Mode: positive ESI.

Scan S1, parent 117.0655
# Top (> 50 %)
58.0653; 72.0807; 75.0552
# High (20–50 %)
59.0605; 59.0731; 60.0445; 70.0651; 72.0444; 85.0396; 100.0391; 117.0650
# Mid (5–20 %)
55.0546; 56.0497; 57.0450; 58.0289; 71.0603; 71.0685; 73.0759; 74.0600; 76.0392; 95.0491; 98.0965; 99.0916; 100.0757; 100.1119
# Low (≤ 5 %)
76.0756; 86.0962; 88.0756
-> C4H9N2O2+; most likely C4H8N2O2 as [M+H]+. No structure assigned. Confidence 0.94. Elutes at 666 s.
Peak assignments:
  56.0497 C3H6N+
  57.0450 C2H5N2+
  58.0289 C2H4NO+
  58.0653 C3H8N+
  59.0605 C2H7N2+
  60.0445 C2H6NO+
  71.0603 C3H7N2+
  72.0444 C3H6NO+
  73.0759 C3H9N2+
  74.0600 C3H8NO+
  75.0552 C2H7N2O+
  76.0392 C2H6NO2+
  85.0396 C3H5N2O+
  100.0391 C4H6NO2+
  117.0650 precursor

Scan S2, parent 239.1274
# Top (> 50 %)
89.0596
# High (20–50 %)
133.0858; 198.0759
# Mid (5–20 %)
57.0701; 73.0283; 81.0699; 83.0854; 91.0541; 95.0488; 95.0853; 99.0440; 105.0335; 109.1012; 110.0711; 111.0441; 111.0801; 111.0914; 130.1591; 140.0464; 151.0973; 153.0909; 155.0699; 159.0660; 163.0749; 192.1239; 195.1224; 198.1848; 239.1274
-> The ion is C13H19O4+. Confidence 0.95. Elutes at 667 s.
Peak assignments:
  57.0701 C4H9+
  73.0283 C3H5O2+
  81.0699 C6H9+
  83.0854 C6H11+
  89.0596 C4H9O2+
  91.0541 C7H7+
  95.0488 C6H7O+
  95.0853 C7H11+
  99.0440 C5H7O2+
  105.0335 C7H5O+
  109.1012 C8H13+
  111.0441 C6H7O2+
  111.0801 C7H11O+
  133.0858 C6H13O3+
  140.0464 C7H8O3+•
  151.0973 C6H15O4+
  153.0909 C9H13O2+
  155.0699 C8H11O3+
  163.0749 C10H11O2+
  239.1274 precursor

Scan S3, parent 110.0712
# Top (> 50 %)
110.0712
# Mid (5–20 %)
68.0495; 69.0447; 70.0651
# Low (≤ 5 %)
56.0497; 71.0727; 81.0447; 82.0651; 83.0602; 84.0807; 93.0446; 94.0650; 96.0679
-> The ion is C5H8N3+. May be an in-source fragment. Confidence 1.00. Elutes at 667 s.
Peak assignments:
  56.0497 C3H6N+
  68.0495 C4H6N+
  69.0447 C3H5N2+
  70.0651 C4H8N+
  81.0447 C4H5N2+
  83.0602 C4H7N2+
  93.0446 C5H5N2+
  110.0712 precursor

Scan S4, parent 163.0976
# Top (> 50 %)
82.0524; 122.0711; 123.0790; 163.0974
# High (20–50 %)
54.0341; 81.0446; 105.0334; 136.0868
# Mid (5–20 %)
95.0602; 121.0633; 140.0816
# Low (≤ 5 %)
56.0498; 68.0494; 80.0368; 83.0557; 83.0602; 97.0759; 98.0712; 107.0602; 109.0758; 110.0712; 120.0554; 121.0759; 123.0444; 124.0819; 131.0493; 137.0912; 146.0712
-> The ion is C8H11N4+. Confidence 1.00. Elutes at 667 s.
Peak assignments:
  54.0341 C3H4N+
  81.0446 C4H5N2+
  95.0602 C5H7N2+
  122.0711 C6H8N3+
  123.0790 C6H9N3+•
  136.0868 C7H10N3+
  163.0974 precursor

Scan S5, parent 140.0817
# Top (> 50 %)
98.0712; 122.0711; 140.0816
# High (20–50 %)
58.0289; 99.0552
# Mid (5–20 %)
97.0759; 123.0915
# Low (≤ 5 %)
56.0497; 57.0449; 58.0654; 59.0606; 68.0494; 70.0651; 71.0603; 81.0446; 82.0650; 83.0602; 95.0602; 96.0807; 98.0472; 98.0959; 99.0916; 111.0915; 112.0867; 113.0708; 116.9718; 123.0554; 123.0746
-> The ion is C6H10N3O+. Confidence 0.99. Elutes at 667 s.
Peak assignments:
  57.0449 C2H5N2+
  58.0289 C2H4NO+
  95.0602 C5H7N2+
  97.0759 C5H9N2+
  98.0712 C4H8N3+
  99.0552 C4H7N2O+
  122.0711 C6H8N3+
  140.0816 precursor

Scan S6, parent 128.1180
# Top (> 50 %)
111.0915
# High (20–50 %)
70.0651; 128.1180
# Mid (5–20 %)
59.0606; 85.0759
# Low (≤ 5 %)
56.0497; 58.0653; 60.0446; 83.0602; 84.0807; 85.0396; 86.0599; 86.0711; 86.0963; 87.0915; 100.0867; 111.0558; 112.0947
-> The ion is C6H14N3+. Confidence 1.00. Elutes at 667 s.
Structure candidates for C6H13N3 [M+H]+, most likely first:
  2-(2-methyl-4,5-dihydroimidazol-1-yl)ethanamine, CC1=NCCN1CCN, p=0.10
  other, p=0.90
Peak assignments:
  59.0606 C2H7N2+
  70.0651 C4H8N+
  83.0602 C4H7N2+
  85.0759 C4H9N2+
  111.0915 C6H11N2+
  128.1180 precursor

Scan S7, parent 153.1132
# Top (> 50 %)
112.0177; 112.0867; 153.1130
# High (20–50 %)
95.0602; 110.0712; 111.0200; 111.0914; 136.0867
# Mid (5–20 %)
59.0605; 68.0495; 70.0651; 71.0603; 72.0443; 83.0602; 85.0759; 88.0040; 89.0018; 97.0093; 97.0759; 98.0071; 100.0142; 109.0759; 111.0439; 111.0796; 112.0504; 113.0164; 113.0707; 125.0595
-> The ion is C7H13N4+. Confidence 0.97. Elutes at 668 s.
Peak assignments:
  59.0605 C2H7N2+
  68.0495 C4H6N+
  70.0651 C4H8N+
  71.0603 C3H7N2+
  83.0602 C4H7N2+
  85.0759 C4H9N2+
  95.0602 C5H7N2+
  97.0759 C5H9N2+
  109.0759 C6H9N2+
  110.0712 C5H8N3+
  111.0914 C6H11N2+
  112.0867 C5H10N3+
  136.0867 C7H10N3+
  153.1130 precursor

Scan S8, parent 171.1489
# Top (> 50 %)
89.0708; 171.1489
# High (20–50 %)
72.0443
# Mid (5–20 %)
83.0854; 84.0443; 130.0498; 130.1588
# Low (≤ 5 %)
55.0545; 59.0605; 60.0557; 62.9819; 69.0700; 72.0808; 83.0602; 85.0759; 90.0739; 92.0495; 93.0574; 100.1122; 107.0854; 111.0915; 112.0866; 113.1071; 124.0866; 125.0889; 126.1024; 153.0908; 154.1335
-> C9H19N2O+; most likely C9H18N2O as [M+H]+. No structure assigned. Confidence 0.90. Elutes at 668 s.
Structure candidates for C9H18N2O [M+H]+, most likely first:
  3-Cyclohexyl-1,1-dimethylurea, CN(C)C(=O)NC1CCCCC1, p=0.25
  other, p=0.75
Peak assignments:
  72.0443 C3H6NO+
  83.0854 C6H11+
  84.0443 C4H6NO+
  89.0708 C3H9N2O+
  111.0915 C6H11N2+
  171.1489 precursor

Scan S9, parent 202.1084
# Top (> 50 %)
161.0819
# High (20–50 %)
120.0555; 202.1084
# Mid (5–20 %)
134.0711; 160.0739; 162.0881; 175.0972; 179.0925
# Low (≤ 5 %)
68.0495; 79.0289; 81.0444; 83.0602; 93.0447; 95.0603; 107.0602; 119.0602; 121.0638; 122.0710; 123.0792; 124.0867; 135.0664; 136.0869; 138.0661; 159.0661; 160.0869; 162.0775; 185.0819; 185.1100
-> The ion is C10H12N5+. Confidence 0.99. Elutes at 668 s.
Peak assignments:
  93.0447 C5H5N2+
  120.0555 C6H6N3+
  134.0711 C7H8N3+
  161.0819 C8H9N4+
  175.0972 C9H11N4+
  202.1084 precursor

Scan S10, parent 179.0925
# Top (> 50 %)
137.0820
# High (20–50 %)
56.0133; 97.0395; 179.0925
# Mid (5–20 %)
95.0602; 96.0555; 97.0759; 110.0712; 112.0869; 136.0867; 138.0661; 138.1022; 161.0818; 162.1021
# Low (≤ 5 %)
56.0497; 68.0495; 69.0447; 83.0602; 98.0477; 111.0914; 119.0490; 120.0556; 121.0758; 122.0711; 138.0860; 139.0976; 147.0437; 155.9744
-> The ion is C8H11N4O+. Confidence 0.97. Elutes at 670 s.
Peak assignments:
  56.0133 C2H2NO+
  83.0602 C4H7N2+
  95.0602 C5H7N2+
  96.0555 C4H6N3+
  97.0395 C4H5N2O+
  97.0759 C5H9N2+
  110.0712 C5H8N3+
  111.0914 C6H11N2+
  112.0869 C5H10N3+
  120.0556 C6H6N3+
  121.0758 C7H9N2+
  122.0711 C6H8N3+
  136.0867 C7H10N3+
  137.0820 C6H9N4+
  138.0661 C6H8N3O+
  161.0818 C8H9N4+
  179.0925 precursor

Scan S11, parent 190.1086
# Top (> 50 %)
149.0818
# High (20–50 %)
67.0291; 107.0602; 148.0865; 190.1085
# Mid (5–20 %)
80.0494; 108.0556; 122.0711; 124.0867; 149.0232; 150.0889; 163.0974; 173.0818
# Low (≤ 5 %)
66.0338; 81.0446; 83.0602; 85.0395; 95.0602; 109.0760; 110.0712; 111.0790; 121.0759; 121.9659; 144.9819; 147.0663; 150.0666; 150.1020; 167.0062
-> The ion is C9H12N5+. Confidence 0.99. Elutes at 670 s.
Peak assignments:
  67.0291 C3H3N2+
  80.0494 C5H6N+
  81.0446 C4H5N2+
  107.0602 C6H7N2+
  108.0556 C5H6N3+
  109.0760 C6H9N2+
  110.0712 C5H8N3+
  122.0711 C6H8N3+
  124.0867 C6H10N3+
  148.0865 C8H10N3+
  149.0818 C7H9N4+
  163.0974 C8H11N4+
  173.0818 C9H9N4+
  190.1085 precursor

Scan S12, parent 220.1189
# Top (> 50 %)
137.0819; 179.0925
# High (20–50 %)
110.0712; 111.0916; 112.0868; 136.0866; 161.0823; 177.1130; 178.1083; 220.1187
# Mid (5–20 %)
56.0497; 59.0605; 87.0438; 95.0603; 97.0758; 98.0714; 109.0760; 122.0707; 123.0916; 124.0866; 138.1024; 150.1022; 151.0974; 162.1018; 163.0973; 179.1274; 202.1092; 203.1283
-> Tentative composition C10H14N5O+. Confidence 0.69. Elutes at 670 s.
Peak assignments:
  56.0497 C3H6N+
  59.0605 C2H7N2+
  95.0603 C5H7N2+
  97.0758 C5H9N2+
  98.0714 C4H8N3+
  109.0760 C6H9N2+
  110.0712 C5H8N3+
  111.0916 C6H11N2+
  112.0868 C5H10N3+
  122.0707 C6H8N3+
  123.0916 C7H11N2+
  124.0866 C6H10N3+
  136.0866 C7H10N3+
  137.0819 C6H9N4+
  138.1024 C7H12N3+
  150.1022 C8H12N3+
  151.0974 C7H11N4+
  161.0823 C8H9N4+
  162.1018 C9H12N3+
  163.0973 C8H11N4+
  178.1083 C8H12N5+
  179.0925 C8H11N4O+
  202.1092 C10H12N5+
  220.1187 precursor

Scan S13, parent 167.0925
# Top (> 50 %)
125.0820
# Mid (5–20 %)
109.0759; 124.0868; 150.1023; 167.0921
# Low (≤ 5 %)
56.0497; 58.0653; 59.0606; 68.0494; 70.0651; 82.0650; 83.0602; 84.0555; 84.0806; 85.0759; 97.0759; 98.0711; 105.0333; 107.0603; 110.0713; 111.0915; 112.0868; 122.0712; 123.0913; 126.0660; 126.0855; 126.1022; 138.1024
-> C7H11N4O+; most likely C7H10N4O as [M+H]+. No structure assigned. Confidence 0.95. Elutes at 671 s.
Structure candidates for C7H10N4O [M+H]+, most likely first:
  CC(=O)Nc1nc(C)nc(C)n1 (in silico), p=0.06
  CC(=O)Nc1nnc(C)c(C)n1 (in silico), p=0.05
  N-[6-(methylamino)pyrimidin-4-yl]acetamide, CNc1cc(NC(C)=O)ncn1, p=0.04
  other, p=0.85
Peak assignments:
  83.0602 C4H7N2+
  109.0759 C6H9N2+
  124.0868 C6H10N3+
  125.0820 C5H9N4+
  167.0921 precursor

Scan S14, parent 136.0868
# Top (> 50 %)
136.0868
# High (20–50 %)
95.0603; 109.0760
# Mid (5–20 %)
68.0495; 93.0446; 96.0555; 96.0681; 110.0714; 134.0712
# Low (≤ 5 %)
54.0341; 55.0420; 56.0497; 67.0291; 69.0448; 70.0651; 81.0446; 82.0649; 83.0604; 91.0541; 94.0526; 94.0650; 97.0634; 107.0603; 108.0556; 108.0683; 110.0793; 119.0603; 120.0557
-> The ion is C7H10N3+. Confidence 1.00. Elutes at 672 s.
Peak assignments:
  54.0341 C3H4N+
  68.0495 C4H6N+
  69.0448 C3H5N2+
  81.0446 C4H5N2+
  82.0649 C5H8N+
  83.0604 C4H7N2+
  93.0446 C5H5N2+
  94.0526 C5H6N2+•
  94.0650 C6H8N+
  95.0603 C5H7N2+
  96.0555 C4H6N3+
  107.0603 C6H7N2+
  108.0556 C5H6N3+
  109.0760 C6H9N2+
  110.0714 C5H8N3+
  119.0603 C7H7N2+
  120.0557 C6H6N3+
  136.0868 precursor

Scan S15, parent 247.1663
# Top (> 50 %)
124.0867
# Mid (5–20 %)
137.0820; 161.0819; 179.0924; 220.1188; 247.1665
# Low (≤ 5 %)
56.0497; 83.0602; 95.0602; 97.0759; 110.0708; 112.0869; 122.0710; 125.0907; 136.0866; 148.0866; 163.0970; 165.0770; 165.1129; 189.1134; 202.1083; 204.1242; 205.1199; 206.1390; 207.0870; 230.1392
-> The ion is C12H19N6+. Confidence 0.97. Elutes at 675 s.
Peak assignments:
  124.0867 C6H10N3+
  137.0820 C6H9N4+
  148.0866 C8H10N3+
  161.0819 C8H9N4+
  247.1665 precursor

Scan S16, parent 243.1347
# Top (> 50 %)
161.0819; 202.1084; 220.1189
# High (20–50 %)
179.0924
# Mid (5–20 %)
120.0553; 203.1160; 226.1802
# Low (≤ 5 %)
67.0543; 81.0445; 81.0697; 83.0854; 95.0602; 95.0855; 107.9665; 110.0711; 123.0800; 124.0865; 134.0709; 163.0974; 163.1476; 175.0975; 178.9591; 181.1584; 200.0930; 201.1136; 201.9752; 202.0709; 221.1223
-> The ion is C12H15N6+. This ion alone may not settle the call. Confidence 0.96. Elutes at 676 s.
Peak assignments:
  120.0553 C6H6N3+
  161.0819 C8H9N4+
  202.1084 C10H12N5+

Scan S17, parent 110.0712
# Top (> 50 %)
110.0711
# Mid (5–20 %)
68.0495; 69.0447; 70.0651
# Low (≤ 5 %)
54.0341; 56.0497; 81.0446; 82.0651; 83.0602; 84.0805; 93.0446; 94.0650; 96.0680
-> The ion is C5H8N3+. May be an in-source fragment. Confidence 1.00. Elutes at 678 s.
Peak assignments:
  56.0497 C3H6N+
  68.0495 C4H6N+
  69.0447 C3H5N2+
  70.0651 C4H8N+
  81.0446 C4H5N2+
  83.0602 C4H7N2+
  93.0446 C5H5N2+
  110.0711 precursor

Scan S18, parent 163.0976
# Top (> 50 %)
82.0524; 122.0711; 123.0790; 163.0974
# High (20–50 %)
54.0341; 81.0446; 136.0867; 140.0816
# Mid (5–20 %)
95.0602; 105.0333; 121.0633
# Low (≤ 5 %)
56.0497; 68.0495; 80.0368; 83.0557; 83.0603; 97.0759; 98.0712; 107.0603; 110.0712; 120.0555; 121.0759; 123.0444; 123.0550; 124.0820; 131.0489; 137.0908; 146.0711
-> The ion is C8H11N4+. Confidence 1.00. Elutes at 678 s.
Peak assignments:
  54.0341 C3H4N+
  81.0446 C4H5N2+
  95.0602 C5H7N2+
  122.0711 C6H8N3+
  123.0790 C6H9N3+•
  136.0867 C7H10N3+
  163.0974 precursor

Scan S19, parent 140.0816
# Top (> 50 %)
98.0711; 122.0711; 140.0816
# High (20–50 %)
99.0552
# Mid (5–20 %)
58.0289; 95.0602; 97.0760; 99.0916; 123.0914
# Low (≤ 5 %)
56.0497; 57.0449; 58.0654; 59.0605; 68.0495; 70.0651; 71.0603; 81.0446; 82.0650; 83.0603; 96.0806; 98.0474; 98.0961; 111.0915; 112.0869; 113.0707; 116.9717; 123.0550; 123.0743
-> The ion is C6H10N3O+. Confidence 0.99. Elutes at 678 s.
Peak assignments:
  57.0449 C2H5N2+
  58.0289 C2H4NO+
  82.0650 C5H8N+
  95.0602 C5H7N2+
  97.0760 C5H9N2+
  98.0711 C4H8N3+
  99.0552 C4H7N2O+
  122.0711 C6H8N3+
  140.0816 precursor

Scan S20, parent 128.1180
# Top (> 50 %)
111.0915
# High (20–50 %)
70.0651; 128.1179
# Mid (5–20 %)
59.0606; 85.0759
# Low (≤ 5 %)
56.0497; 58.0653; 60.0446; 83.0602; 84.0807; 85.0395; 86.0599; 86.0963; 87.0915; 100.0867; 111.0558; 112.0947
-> The ion is C6H14N3+. Confidence 1.00. Elutes at 678 s.
Structure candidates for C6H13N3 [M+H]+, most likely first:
  2-(2-methyl-4,5-dihydroimidazol-1-yl)ethanamine, CC1=NCCN1CCN, p=0.10
  other, p=0.90
Peak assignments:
  59.0606 C2H7N2+
  70.0651 C4H8N+
  85.0759 C4H9N2+
  111.0915 C6H11N2+
  128.1179 precursor

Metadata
Source given for the study: built environment
Instrument: Q Exactive
Study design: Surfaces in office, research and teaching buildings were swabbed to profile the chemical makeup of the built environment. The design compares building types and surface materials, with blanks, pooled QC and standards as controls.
Method: C18 positive ESI Q Exactive Plus
Extract: 50% ethanol
Project: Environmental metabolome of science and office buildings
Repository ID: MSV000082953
